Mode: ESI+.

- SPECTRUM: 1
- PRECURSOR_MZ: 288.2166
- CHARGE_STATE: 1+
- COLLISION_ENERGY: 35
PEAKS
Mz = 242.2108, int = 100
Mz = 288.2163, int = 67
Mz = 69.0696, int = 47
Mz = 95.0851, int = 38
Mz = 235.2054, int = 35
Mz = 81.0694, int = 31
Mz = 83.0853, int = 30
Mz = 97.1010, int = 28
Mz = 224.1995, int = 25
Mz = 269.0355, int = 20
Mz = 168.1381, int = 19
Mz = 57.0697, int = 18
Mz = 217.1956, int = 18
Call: Composition C15H30NO4+; not identified further. Estimated probability 0.99. tR 228 s.
Peak assignments: m/z 57.0697 C4H9+ | m/z 69.0696 C5H9+ | m/z 81.0694 C6H9+ | m/z 83.0853 C6H11+ | m/z 95.0851 C7H11+ | m/z 97.1010 C7H13+ | m/z 168.1381 C10H18NO+ | m/z 224.1995 C14H26NO+ (loss of CH2O2 + H2O) | m/z 242.2108 C14H28NO2+ (loss of CH2O2) | m/z 288.2163 C15H30NO4+ precursor

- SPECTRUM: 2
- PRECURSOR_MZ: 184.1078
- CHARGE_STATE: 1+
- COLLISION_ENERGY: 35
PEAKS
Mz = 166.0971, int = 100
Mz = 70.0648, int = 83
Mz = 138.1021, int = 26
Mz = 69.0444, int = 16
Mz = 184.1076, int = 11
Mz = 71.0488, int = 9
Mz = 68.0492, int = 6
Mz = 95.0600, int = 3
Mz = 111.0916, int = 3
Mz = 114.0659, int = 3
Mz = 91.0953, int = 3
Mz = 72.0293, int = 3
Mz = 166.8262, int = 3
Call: Composition C8H14N3O2+; not identified further. Estimated probability 0.99. tR 228 s.
Peak assignments: m/z 68.0492 C4H6N+ | m/z 69.0444 C3H5N2+ | m/z 70.0648 C4H8N+ | m/z 71.0488 C4H7O+ | m/z 138.1021 C7H12N3+ (loss of CH2O2) | m/z 166.0971 C8H12N3O+ (loss of H2O) | m/z 184.1076 C8H14N3O2+ precursor

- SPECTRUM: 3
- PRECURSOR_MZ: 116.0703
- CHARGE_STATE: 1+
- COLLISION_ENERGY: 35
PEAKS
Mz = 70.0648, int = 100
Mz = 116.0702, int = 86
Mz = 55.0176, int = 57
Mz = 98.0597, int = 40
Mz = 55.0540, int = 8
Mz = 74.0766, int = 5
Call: Ion C5H10NO2+, likely [M+H]+ of C5H9NO2; structure open. Estimated probability 0.75. tR 229 s.
Peak assignments: m/z 55.0176 C3H3O+ (loss of C2H7NO) | m/z 55.0540 C4H7+ (loss of CH3NO2) | m/z 70.0648 C4H8N+ (loss of CH2O2) | m/z 98.0597 C5H8NO+ (loss of H2O) | m/z 116.0702 C5H10NO2+ precursor

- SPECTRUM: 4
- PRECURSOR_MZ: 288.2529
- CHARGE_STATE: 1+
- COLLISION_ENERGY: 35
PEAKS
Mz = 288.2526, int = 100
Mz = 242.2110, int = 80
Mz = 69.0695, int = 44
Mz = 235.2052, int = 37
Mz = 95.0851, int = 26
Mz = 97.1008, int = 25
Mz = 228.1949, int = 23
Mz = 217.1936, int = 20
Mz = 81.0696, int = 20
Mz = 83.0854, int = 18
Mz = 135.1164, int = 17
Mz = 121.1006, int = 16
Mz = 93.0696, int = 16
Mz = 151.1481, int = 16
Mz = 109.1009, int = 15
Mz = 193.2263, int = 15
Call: Composition C16H34NO3+; not identified further. Estimated probability 0.99. tR 229 s.
Peak assignments: m/z 69.0695 C5H9+ | m/z 81.0696 C6H9+ | m/z 83.0854 C6H11+ | m/z 93.0696 C7H9+ | m/z 95.0851 C7H11+ | m/z 97.1008 C7H13+ | m/z 109.1009 C8H13+ | m/z 121.1006 C9H13+ | m/z 135.1164 C10H15+ | m/z 151.1481 C11H19+ | m/z 217.1936 C16H25+ (loss of H9NO3) | m/z 228.1949 C13H26NO2+ (loss of C3H8O) | m/z 235.2052 C16H27O+ (loss of 2 H2O + NH3) | m/z 242.2110 C14H28NO2+ (loss of C2H6O) | m/z 288.2526 C16H34NO3+ precursor

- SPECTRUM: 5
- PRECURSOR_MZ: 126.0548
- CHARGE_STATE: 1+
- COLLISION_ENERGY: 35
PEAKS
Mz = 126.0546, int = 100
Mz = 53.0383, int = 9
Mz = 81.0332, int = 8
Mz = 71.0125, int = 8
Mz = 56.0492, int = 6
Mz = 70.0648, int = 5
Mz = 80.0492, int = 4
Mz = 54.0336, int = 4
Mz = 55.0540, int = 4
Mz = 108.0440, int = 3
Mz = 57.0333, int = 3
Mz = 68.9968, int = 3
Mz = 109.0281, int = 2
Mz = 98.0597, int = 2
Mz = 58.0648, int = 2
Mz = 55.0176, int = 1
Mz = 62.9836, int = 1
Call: Ion C6H8NO2+, likely [M+H]+ of C6H7NO2; structure open. Estimated probability 0.99. tR 229 s.
Ranked candidates for C6H7NO2 [M+H]+: 2-methyl-4H-1,4-oxazepin-5-one, CC1=CNC(=O)C=CO1 (0.06) | Cc1occc(=O)c1N (in silico) (0.04) | Cc1c(N)occc1=O (in silico) (0.03) | none of these (0.87)
Peak assignments: m/z 53.0383 C4H5+ (loss of C2H3NO2) | m/z 54.0336 C3H4N+ (loss of C3H4O2) | m/z 55.0176 C3H3O+ (loss of C3H5NO) | m/z 55.0540 C4H7+ (loss of C2HNO2) | m/z 56.0492 C3H6N+ (loss of C3H2O2) | m/z 57.0333 C3H5O+ (loss of C3H3NO) | m/z 68.9968 C3HO2+ (loss of C3H7N) | m/z 70.0648 C4H8N+ (loss of C2O2) | m/z 71.0125 C3H3O2+ (loss of C3H5N) | m/z 80.0492 C5H6N+ (loss of CH2O2) | m/z 81.0332 C5H5O+ (loss of CH3NO) | m/z 98.0597 C5H8NO+ (loss of CO) | m/z 108.0440 C6H6NO+ (loss of H2O) | m/z 109.0281 C6H5O2+ (loss of NH3) | m/z 126.0546 C6H8NO2+ precursor

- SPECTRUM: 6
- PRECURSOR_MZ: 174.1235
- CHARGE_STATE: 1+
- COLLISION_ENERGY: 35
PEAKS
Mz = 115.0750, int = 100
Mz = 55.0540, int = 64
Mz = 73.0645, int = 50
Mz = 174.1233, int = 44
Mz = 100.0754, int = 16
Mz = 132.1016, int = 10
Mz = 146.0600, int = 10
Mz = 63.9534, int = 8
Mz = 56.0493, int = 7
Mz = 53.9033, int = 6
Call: Ion C7H16N3O2+, likely [M+H]+ of C7H15N3O2; structure open. Estimated probability 0.99. tR 229 s.
Peak assignments: m/z 55.0540 C4H7+ | m/z 56.0493 C3H6N+ | m/z 73.0645 C4H9O+ | m/z 100.0754 C5H10NO+ (loss of C2H6N2O) | m/z 115.0750 C6H11O2+ (loss of CH5N3) | m/z 132.1016 C6H14NO2+ (loss of CH2N2) | m/z 174.1233 C7H16N3O2+ precursor

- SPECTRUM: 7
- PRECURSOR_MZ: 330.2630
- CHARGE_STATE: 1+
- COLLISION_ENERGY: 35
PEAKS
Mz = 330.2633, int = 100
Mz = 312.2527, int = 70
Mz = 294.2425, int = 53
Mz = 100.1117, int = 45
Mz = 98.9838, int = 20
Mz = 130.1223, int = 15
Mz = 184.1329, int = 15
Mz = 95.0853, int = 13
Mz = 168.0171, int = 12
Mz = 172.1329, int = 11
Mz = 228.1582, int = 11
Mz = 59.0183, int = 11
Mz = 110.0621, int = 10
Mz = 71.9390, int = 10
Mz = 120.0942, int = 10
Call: Composition C18H36NO4+; not identified further. Estimated probability 1.00. tR 230 s.
Peak assignments: m/z 95.0853 C7H11+ | m/z 100.1117 C6H14N+ | m/z 130.1223 C7H16NO+ | m/z 172.1329 C9H18NO2+ | m/z 184.1329 C10H18NO2+ | m/z 228.1582 C12H22NO3+ | m/z 294.2425 C18H32NO2+ (loss of 2 H2O) | m/z 312.2527 C18H34NO3+ (loss of H2O) | m/z 330.2633 C18H36NO4+ precursor

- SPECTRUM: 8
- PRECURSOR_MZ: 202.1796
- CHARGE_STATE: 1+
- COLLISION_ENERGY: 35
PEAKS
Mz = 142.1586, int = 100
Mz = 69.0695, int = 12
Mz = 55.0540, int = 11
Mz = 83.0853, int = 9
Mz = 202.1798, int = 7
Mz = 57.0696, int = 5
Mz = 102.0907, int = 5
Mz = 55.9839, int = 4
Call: Ion C11H24NO2+, likely [M+H]+ of C11H23NO2; structure open. Estimated probability 0.99. tR 230 s.
Peak assignments: m/z 55.0540 C4H7+ | m/z 57.0696 C4H9+ | m/z 69.0695 C5H9+ | m/z 83.0853 C6H11+ | m/z 102.0907 C5H12NO+ | m/z 142.1586 C9H20N+ (loss of C2H4O2) | m/z 202.1798 C11H24NO2+ precursor

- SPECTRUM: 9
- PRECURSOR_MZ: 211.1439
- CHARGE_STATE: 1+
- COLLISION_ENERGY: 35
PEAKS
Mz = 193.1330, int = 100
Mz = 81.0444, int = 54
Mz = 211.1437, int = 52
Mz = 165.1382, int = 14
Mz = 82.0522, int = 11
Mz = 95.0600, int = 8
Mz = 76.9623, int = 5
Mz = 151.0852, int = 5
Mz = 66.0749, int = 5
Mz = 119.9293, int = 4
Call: Ion C11H19N2O2+, likely [M+H]+ of C11H18N2O2; structure open. Likely class: Fatty Acyls. Estimated probability 0.97. tR 231 s.
Ranked candidates for C11H18N2O2 [M+H]+: 8-(1H-imidazol-5-yl)octanoic acid, O=C(O)CCCCCCCc1cnc[nH]1 (0.44) | none of these (0.56)
Peak assignments: m/z 81.0444 C4H5N2+ | m/z 95.0600 C5H7N2+ | m/z 151.0852 C8H11N2O+ (loss of C3H8O) | m/z 165.1382 C10H17N2+ (loss of CH2O2) | m/z 193.1330 C11H17N2O+ (loss of H2O) | m/z 211.1437 C11H19N2O2+ precursor

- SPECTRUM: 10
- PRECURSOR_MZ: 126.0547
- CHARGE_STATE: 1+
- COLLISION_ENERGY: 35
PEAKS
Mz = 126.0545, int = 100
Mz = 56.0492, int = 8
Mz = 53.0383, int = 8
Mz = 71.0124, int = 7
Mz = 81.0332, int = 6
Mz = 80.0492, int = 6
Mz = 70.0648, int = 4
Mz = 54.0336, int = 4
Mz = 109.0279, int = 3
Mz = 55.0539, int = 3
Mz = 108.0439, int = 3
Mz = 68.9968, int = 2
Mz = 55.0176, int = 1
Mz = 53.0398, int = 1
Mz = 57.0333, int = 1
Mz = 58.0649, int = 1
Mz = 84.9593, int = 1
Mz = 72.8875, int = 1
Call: Ion C6H8NO2+, likely [M+H]+ of C6H7NO2; structure open. Estimated probability 0.99. tR 232 s.
Ranked candidates for C6H7NO2 [M+H]+: 2-methyl-4H-1,4-oxazepin-5-one, CC1=CNC(=O)C=CO1 (0.06) | Cc1occc(=O)c1N (in silico) (0.04) | Cc1c(N)occc1=O (in silico) (0.03) | none of these (0.87)
Peak assignments: m/z 53.0383 C4H5+ (loss of C2H3NO2) | m/z 54.0336 C3H4N+ (loss of C3H4O2) | m/z 55.0176 C3H3O+ (loss of C3H5NO) | m/z 55.0539 C4H7+ (loss of C2HNO2) | m/z 56.0492 C3H6N+ (loss of C3H2O2) | m/z 57.0333 C3H5O+ (loss of C3H3NO) | m/z 68.9968 C3HO2+ (loss of C3H7N) | m/z 70.0648 C4H8N+ (loss of C2O2) | m/z 71.0124 C3H3O2+ (loss of C3H5N) | m/z 80.0492 C5H6N+ (loss of CH2O2) | m/z 81.0332 C5H5O+ (loss of CH3NO) | m/z 108.0439 C6H6NO+ (loss of H2O) | m/z 109.0279 C6H5O2+ (loss of NH3) | m/z 126.0545 C6H8NO2+ precursor

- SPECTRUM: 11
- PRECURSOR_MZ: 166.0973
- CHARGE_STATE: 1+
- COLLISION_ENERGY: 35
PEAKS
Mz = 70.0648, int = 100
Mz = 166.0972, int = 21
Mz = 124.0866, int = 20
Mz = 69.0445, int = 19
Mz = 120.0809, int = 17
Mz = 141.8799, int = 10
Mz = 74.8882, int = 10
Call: Composition C8H12N3O+; not identified further. Estimated probability 0.99. tR 233 s.
Peak assignments: m/z 69.0445 C3H5N2+ (loss of C5H7NO) | m/z 70.0648 C4H8N+ (loss of C4H4N2O) | m/z 124.0866 C6H10N3+ (loss of C2H2O) | m/z 166.0972 C8H12N3O+ precursor

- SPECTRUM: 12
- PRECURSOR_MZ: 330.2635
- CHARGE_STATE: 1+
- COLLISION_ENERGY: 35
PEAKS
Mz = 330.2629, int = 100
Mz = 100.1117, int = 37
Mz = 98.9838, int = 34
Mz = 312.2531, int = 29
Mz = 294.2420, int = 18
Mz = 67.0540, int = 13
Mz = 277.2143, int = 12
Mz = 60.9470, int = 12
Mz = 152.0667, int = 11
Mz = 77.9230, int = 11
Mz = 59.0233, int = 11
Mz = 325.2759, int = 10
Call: Composition C18H36NO4+; not identified further. Estimated probability 1.00. tR 233 s.
Peak assignments: m/z 67.0540 C5H7+ | m/z 100.1117 C6H14N+ | m/z 277.2143 C18H29O2+ (loss of 2 H2O + NH3) | m/z 294.2420 C18H32NO2+ (loss of 2 H2O) | m/z 312.2531 C18H34NO3+ (loss of H2O) | m/z 330.2629 C18H36NO4+ precursor

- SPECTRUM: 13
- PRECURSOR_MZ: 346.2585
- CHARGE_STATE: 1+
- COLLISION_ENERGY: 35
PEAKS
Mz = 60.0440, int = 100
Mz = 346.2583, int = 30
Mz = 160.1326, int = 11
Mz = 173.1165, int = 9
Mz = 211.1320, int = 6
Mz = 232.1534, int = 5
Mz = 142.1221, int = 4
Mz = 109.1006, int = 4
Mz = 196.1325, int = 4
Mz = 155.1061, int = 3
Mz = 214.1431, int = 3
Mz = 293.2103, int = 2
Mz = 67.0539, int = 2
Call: Formula C18H35NO5 ([M+H]+), rings plus double bonds: 2. No structure assigned. tR 234 s.
Peak assignments: m/z 60.0440 C2H6NO+ | m/z 109.1006 C8H13+ | m/z 142.1221 C8H16NO+ | m/z 160.1326 C8H18NO2+ | m/z 173.1165 C9H17O3+ | m/z 232.1534 C11H22NO4+ | m/z 346.2583 C18H36NO5+ precursor

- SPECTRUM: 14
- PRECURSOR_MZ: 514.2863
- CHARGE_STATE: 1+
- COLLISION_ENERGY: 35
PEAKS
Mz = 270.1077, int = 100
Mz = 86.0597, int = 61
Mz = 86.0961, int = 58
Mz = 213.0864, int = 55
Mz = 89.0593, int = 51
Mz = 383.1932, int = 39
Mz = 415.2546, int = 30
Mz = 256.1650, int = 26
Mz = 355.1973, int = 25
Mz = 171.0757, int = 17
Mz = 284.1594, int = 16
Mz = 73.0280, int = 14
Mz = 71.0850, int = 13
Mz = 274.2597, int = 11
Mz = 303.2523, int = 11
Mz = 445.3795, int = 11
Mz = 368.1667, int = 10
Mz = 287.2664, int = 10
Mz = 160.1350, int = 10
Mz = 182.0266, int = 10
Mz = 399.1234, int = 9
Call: Ion C23H40N5O8+, likely [M+H]+ of C23H39N5O8; structure open. Likely class: Carboxylic acids and derivatives. Estimated probability 0.96. tR 234 s.
Peak assignments: m/z 71.0850 C5H11+ | m/z 73.0280 C3H5O2+ | m/z 86.0597 C4H8NO+ | m/z 86.0961 C5H12N+ | m/z 89.0593 C4H9O2+ | m/z 171.0757 C7H11N2O3+ | m/z 213.0864 C9H13N2O4+ | m/z 256.1650 C12H22N3O3+ | m/z 270.1077 C11H16N3O5+ | m/z 274.2597 C13H32N5O+ | m/z 284.1594 C13H22N3O4+ | m/z 368.1667 C16H24N4O6+• | m/z 415.2546 C19H35N4O6+ (loss of C4H5NO2)

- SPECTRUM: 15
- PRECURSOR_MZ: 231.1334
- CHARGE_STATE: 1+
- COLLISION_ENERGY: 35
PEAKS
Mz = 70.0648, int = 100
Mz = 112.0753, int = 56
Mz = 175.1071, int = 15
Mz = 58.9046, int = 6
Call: Ion C10H19N2O4+, likely [M+H]+ of C10H18N2O4; structure open. Likely class: Carboxylic acids and derivatives. Estimated probability 0.97. tR 234 s.
Ranked candidates for C10H18N2O4 [M+H]+: CCC(=O)NCCCC(NC(C)=O)C(=O)O (in silico) (0.09) | CCC(=O)NC(CCCNC(C)=O)C(=O)O (in silico) (0.07) | none of these (0.84)
Peak assignments: m/z 70.0648 C4H8N+ | m/z 112.0753 C6H10NO+ | m/z 175.1071 C7H15N2O3+ (loss of C3H4O)

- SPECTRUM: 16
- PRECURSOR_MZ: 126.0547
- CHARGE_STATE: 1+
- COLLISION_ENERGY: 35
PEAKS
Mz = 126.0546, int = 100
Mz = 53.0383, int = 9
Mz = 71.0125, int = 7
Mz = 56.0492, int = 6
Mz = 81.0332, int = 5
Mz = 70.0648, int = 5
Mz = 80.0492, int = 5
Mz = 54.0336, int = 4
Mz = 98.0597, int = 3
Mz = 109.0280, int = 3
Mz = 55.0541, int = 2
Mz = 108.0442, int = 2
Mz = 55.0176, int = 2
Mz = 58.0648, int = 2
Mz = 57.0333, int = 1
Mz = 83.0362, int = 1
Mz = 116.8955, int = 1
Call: Ion C6H8NO2+, likely [M+H]+ of C6H7NO2; structure open. Estimated probability 0.99. tR 235 s.
Ranked candidates for C6H7NO2 [M+H]+: 2-methyl-4H-1,4-oxazepin-5-one, CC1=CNC(=O)C=CO1 (0.06) | Cc1occc(=O)c1N (in silico) (0.04) | Cc1c(N)occc1=O (in silico) (0.03) | none of these (0.87)
Peak assignments: m/z 53.0383 C4H5+ (loss of C2H3NO2) | m/z 54.0336 C3H4N+ (loss of C3H4O2) | m/z 55.0176 C3H3O+ (loss of C3H5NO) | m/z 55.0541 C4H7+ (loss of C2HNO2) | m/z 56.0492 C3H6N+ (loss of C3H2O2) | m/z 57.0333 C3H5O+ (loss of C3H3NO) | m/z 70.0648 C4H8N+ (loss of C2O2) | m/z 71.0125 C3H3O2+ (loss of C3H5N) | m/z 80.0492 C5H6N+ (loss of CH2O2) | m/z 81.0332 C5H5O+ (loss of CH3NO) | m/z 98.0597 C5H8NO+ (loss of CO) | m/z 108.0442 C6H6NO+ (loss of H2O) | m/z 109.0280 C6H5O2+ (loss of NH3) | m/z 126.0546 C6H8NO2+ precursor

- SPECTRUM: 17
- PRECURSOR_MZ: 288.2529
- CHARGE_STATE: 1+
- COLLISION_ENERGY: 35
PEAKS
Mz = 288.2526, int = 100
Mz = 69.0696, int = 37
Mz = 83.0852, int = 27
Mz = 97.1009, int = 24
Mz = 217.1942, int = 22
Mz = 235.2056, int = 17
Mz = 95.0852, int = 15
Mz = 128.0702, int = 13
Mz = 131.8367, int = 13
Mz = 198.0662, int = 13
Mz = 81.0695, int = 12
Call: Composition C16H34NO3+; not identified further. Estimated probability 1.00. tR 236 s.
Peak assignments: m/z 69.0696 C5H9+ | m/z 81.0695 C6H9+ | m/z 83.0852 C6H11+ | m/z 95.0852 C7H11+ | m/z 97.1009 C7H13+ | m/z 128.0702 C6H10NO2+ | m/z 217.1942 C16H25+ (loss of H9NO3) | m/z 235.2056 C16H27O+ (loss of 2 H2O + NH3) | m/z 288.2526 C16H34NO3+ precursor

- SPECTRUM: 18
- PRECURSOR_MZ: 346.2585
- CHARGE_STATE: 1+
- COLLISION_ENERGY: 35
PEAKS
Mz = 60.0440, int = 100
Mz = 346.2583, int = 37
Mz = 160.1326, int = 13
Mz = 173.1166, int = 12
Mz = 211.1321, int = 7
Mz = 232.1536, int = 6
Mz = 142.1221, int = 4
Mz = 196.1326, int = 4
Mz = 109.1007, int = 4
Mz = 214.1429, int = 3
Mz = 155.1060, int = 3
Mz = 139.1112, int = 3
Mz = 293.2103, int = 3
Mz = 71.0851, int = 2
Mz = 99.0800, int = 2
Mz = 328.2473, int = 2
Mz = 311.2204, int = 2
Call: Formula C18H35NO5 ([M+H]+), rings plus double bonds: 2. No structure assigned. tR 237 s.
Peak assignments: m/z 60.0440 C2H6NO+ | m/z 142.1221 C8H16NO+ | m/z 160.1326 C8H18NO2+ | m/z 173.1166 C9H17O3+ | m/z 232.1536 C11H22NO4+ | m/z 346.2583 C18H36NO5+ precursor

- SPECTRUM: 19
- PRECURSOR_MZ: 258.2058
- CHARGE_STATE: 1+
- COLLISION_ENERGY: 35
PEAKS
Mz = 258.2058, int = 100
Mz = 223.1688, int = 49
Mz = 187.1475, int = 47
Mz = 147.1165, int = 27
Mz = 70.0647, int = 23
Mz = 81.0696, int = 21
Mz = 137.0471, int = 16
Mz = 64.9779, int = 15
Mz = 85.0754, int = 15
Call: Ion formula probably C14H28NO3+. Estimated probability 0.87. tR 237 s.
Peak assignments: m/z 70.0647 C4H8N+ | m/z 81.0696 C6H9+ | m/z 147.1165 C11H15+ | m/z 187.1475 C14H19+ (loss of H9NO3) | m/z 223.1688 C14H23O2+ (loss of H2O + NH3) | m/z 258.2058 C14H28NO3+ precursor

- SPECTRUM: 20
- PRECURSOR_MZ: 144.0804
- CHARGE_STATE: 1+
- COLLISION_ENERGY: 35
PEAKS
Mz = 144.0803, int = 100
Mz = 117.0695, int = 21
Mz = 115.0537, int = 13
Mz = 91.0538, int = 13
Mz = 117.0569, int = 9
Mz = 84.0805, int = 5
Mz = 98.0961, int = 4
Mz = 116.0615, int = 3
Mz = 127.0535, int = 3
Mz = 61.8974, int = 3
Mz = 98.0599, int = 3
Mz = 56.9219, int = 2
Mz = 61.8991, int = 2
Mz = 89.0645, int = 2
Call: Composition C10H10N+; not identified further. Estimated probability 1.00. tR 237 s.
Peak assignments: m/z 91.0538 C7H7+ (loss of C3H3N) | m/z 115.0537 C9H7+ (loss of CH3N) | m/z 116.0615 C9H8+• | m/z 117.0569 C8H7N+• | m/z 117.0695 C9H9+ (loss of HCN) | m/z 127.0535 C10H7+ (loss of NH3) | m/z 144.0803 C10H10N+ precursor

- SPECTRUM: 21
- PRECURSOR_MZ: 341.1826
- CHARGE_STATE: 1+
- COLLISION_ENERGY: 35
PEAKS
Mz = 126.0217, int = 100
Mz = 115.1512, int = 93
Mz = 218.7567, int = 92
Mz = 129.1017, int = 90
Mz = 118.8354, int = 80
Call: Unassigned. tR 238 s.

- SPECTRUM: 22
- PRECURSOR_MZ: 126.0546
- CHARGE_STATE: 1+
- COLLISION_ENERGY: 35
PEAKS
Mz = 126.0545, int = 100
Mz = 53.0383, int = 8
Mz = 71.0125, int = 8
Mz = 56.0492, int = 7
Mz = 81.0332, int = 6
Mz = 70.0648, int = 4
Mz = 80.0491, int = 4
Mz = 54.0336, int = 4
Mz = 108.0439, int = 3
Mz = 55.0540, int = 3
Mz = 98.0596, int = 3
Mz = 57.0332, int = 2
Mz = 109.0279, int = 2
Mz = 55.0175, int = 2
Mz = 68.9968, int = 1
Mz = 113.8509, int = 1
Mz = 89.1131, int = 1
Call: Ion C6H8NO2+, likely [M+H]+ of C6H7NO2; structure open. Estimated probability 0.99. tR 239 s.
Ranked candidates for C6H7NO2 [M+H]+: 2-methyl-4H-1,4-oxazepin-5-one, CC1=CNC(=O)C=CO1 (0.06) | Cc1occc(=O)c1N (in silico) (0.04) | Cc1c(N)occc1=O (in silico) (0.03) | none of these (0.87)
Peak assignments: m/z 53.0383 C4H5+ (loss of C2H3NO2) | m/z 54.0336 C3H4N+ (loss of C3H4O2) | m/z 55.0175 C3H3O+ (loss of C3H5NO) | m/z 55.0540 C4H7+ (loss of C2HNO2) | m/z 56.0492 C3H6N+ (loss of C3H2O2) | m/z 57.0332 C3H5O+ (loss of C3H3NO) | m/z 68.9968 C3HO2+ (loss of C3H7N) | m/z 70.0648 C4H8N+ (loss of C2O2) | m/z 71.0125 C3H3O2+ (loss of C3H5N) | m/z 80.0491 C5H6N+ (loss of CH2O2) | m/z 81.0332 C5H5O+ (loss of CH3NO) | m/z 98.0596 C5H8NO+ (loss of CO) | m/z 108.0439 C6H6NO+ (loss of H2O) | m/z 109.0279 C6H5O2+ (loss of NH3) | m/z 126.0545 C6H8NO2+ precursor

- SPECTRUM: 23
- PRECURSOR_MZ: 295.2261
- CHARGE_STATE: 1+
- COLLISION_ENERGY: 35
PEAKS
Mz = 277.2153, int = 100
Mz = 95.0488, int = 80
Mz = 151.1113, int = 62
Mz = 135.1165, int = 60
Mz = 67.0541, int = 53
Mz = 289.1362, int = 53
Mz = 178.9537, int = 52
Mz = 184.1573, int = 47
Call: Composition C18H31O3+; not identified further. Estimated probability 0.99. tR 239 s.
Peak assignments: m/z 67.0541 C5H7+ | m/z 95.0488 C6H7O+ | m/z 135.1165 C10H15+ | m/z 151.1113 C10H15O+ | m/z 277.2153 C18H29O2+ (loss of H2O)

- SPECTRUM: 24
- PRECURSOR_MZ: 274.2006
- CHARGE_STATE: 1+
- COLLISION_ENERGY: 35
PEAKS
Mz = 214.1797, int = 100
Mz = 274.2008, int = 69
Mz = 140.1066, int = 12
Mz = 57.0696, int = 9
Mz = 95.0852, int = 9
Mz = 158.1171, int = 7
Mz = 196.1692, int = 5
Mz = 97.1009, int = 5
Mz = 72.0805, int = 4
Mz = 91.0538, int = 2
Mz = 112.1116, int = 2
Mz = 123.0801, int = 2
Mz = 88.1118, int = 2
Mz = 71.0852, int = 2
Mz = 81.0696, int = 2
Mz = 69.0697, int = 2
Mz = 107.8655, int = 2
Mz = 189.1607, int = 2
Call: Ion C14H28NO4+, likely [M+H]+ of C14H27NO4; structure open. Estimated probability 0.95. tR 240 s.
Peak assignments: m/z 57.0696 C4H9+ | m/z 95.0852 C7H11+ | m/z 97.1009 C7H13+ | m/z 140.1066 C8H14NO+ | m/z 158.1171 C8H16NO2+ | m/z 196.1692 C12H22NO+ (loss of C2H6O3) | m/z 214.1797 C12H24NO2+ (loss of C2H4O2) | m/z 274.2008 C14H28NO4+ precursor

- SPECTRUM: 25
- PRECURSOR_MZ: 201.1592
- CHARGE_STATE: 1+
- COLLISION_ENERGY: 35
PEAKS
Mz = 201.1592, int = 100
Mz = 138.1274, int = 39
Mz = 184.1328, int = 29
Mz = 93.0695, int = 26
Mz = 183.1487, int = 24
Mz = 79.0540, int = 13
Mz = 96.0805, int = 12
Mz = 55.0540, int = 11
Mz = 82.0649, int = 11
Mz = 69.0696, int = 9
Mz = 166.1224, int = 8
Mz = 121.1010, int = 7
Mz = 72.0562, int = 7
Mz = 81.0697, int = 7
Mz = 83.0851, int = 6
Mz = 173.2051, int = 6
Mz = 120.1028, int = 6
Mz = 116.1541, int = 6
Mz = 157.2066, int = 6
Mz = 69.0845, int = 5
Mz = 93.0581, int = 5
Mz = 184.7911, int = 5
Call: Composition C10H21N2O2+; not identified further. Estimated probability 0.97. tR 240 s.
Peak assignments: m/z 55.0540 C4H7+ | m/z 69.0696 C5H9+ | m/z 79.0540 C6H7+ | m/z 81.0697 C6H9+ | m/z 82.0649 C5H8N+ | m/z 83.0851 C6H11+ | m/z 93.0695 C7H9+ | m/z 96.0805 C6H10N+ | m/z 121.1010 C9H13+ (loss of CH8N2O2) | m/z 138.1274 C9H16N+ (loss of CH5NO2) | m/z 166.1224 C10H16NO+ (loss of H2O + NH3) | m/z 183.1487 C10H19N2O+ (loss of H2O) | m/z 184.1328 C10H18NO2+ (loss of NH3) | m/z 201.1592 C10H21N2O2+ precursor

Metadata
Organism: Homo sapiens
Mass spectrometer: Obitrap ID-X Tribrid
Method: HILIC, positive ESI, metabolomics
Material: tibial bone
Decomposition stage: Skeletonised
Time: 872 days post-mortem
Clinical group: deceased body donor
Data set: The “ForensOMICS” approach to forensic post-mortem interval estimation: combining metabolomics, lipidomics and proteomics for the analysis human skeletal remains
